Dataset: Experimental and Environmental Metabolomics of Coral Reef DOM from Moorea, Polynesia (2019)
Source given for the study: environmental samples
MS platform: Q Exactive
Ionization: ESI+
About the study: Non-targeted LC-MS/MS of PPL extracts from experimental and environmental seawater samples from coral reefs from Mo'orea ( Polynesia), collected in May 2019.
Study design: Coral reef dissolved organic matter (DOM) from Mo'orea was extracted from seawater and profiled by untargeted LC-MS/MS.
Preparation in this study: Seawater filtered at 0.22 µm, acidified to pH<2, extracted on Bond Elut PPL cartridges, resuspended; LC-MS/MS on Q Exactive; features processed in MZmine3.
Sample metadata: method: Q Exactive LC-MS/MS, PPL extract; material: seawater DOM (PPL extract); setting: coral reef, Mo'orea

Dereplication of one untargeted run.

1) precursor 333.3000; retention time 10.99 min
m/z 83.0858 : 5 "C6H11+", 85.1013 : 52 "C6H13+", 89.0598 : 100, 95.0858 : 4, 97.1014 : 3, 107.0704 : 6 "C4H11O3+", 133.0861 : 24, 151.0967 : 62 "C6H15O4+", 189.0734 : 4, 203.0887 : 3, 217.1051 : 4, 231.1202 : 4, 245.1356 : 3, 283.2424 : 12
Annotation: Ion formula C19H41O4+; adduct and structure open. Likely class: Organooxygen compounds.

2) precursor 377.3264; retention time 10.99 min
m/z 83.0858 : 3, 85.1014 : 34 "C6H13+", 89.0598 : 100, 97.1012 : 2, 107.0703 : 7 "C4H11O3+", 111.1168 : 3, 133.0860 : 50, 151.0967 : 8 "C6H15O4+", 177.1124 : 9, 195.1229 : 46 "C8H19O5+", 377.3278 : 9 "C21H45O5+ precursor"
Annotation: Ion formula C21H45O5+; adduct and structure open. Likely class: Organooxygen compounds.

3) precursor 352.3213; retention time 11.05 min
m/z 81.0701 : 71 "C6H9+", 83.0857 : 21 "C6H11+", 95.0856 : 78 "C7H11+", 97.1013 : 15 "C7H13+", 107.0856 : 11 "C8H11+", 109.1013 : 47 "C8H13+", 121.1012 : 13 "C9H13+", 123.1169 : 27 "C9H15+", 135.1169 : 11 "C10H15+", 137.1326 : 14 "C10H17+", 311.2407 : 11, 317.2842 : 17 "C22H37O+", 335.2947 : 100 "C22H39O2+", 352.3203 : 17 "C22H42NO2+ precursor"
Annotation: Ion formula C22H42NO2+; adduct and structure open.

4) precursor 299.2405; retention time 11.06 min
m/z 77.0058 : 5 "C2H5OS+", 81.0701 : 10 "C6H9+", 83.0857 : 10 "C6H11+", 91.0213 : 3 "C3H7OS+", 95.0856 : 13 "C7H11+", 97.1013 : 10 "C7H13+", 109.1012 : 10 "C8H13+", 111.1169 : 6 "C8H15+", 123.1169 : 8 "C9H15+", 137.1325 : 5 "C10H17+", 151.1484 : 2 "C11H19+", 161.0994 : 3 "C8H17OS+", 249.2574 : 3 "C18H33+", 299.2404 : 100 "C18H35OS+ precursor"
Annotation: Likely formula C18H34OS ([M+H]+, ion C18H35OS+).

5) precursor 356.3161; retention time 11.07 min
m/z 81.0701 : 17 "C6H9+", 83.0857 : 16 "C6H11+", 95.0857 : 35 "C7H11+", 97.1013 : 18 "C7H13+", 109.1013 : 39 "C8H13+", 127.1118 : 50 "C8H15O+", 175.1483 : 44 "C13H19+", 177.1640 : 22 "C13H21+", 193.1588 : 28 "C13H21O+", 195.1746 : 17 "C13H23O+", 212.2011 : 100 "C13H26NO+", 228.1961 : 69 "C13H26NO2+", 311.2407 : 42, 356.3207 : 20
Annotation: Ion formula C21H42NO3+; adduct and structure open.

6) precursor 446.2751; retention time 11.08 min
m/z 81.0702 : 11 "C6H9+", 83.0857 : 14 "C6H11+", 89.0600 : 8 "C4H9O2+", 91.0577 : 10, 93.0700 : 94 "C7H9+", 95.0859 : 10 "C7H11+", 107.0857 : 13 "C8H11+", 133.1013 : 89 "C10H13+", 151.1119 : 100 "C10H15O+", 187.1479 : 13 "C14H19+", 201.1124 : 14 "C10H17O4+", 229.1448 : 8, 360.0304 : 14, 446.2739 : 19 "C22H40NO8+ precursor"
Annotation: Likely formula C22H36O8 ([M+NH4]+, ion C22H40NO8+).

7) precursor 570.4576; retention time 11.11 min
m/z 87.0442 : 4 "C4H7O2+", 89.0598 : 100 "C4H9O2+", 131.0703 : 2, 133.0860 : 72 "C6H13O3+", 177.1123 : 20 "C8H17O4+", 221.1384 : 3, 283.1753 : 4, 327.2016 : 3, 371.2281 : 30 "C16H35O9+"
Annotation: Likely formula C29H60O9 ([M+NH4]+, ion C29H64NO9+). Likely class: Organooxygen compounds.
Chance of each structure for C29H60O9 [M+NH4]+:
  CCCCCCCCCCCC(C)OCCOCCOCCOCCOCCOCCOCCOCCO 0.26
  CCCCCCCCCCCCCOCCOCCOCCOCCOCCOCCOCCOCCO 0.14
  CCCCCCCCCCC(CC)OCCOCCOCCOCCOCCOCCOCCOCCO (in silico) 0.04
  CCCCCCC(CCCCCC)OCCOCCOCCOCCOCCOCCOCCOCCO (in silico) 0.03
  something else 0.53

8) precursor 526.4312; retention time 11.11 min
m/z 87.0442 : 3, 89.0598 : 100, 133.0860 : 76, 177.1123 : 17, 221.1386 : 3, 239.1492 : 4 "C10H23O6+", 283.1757 : 4, 327.2018 : 41 "C14H31O8+"
Annotation: Likely formula C27H56O8 ([M+NH4]+, ion C27H60NO8+). Likely class: Organooxygen compounds.
Chance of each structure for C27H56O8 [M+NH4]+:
  CCCCCCCCCCCCCOCCOCCOCCOCCOCCOCCOCCO 0.19
  CCCCCCCCCCCC(C)OCCOCCOCCOCCOCCOCCOCCO (in silico) 0.10
  something else 0.71
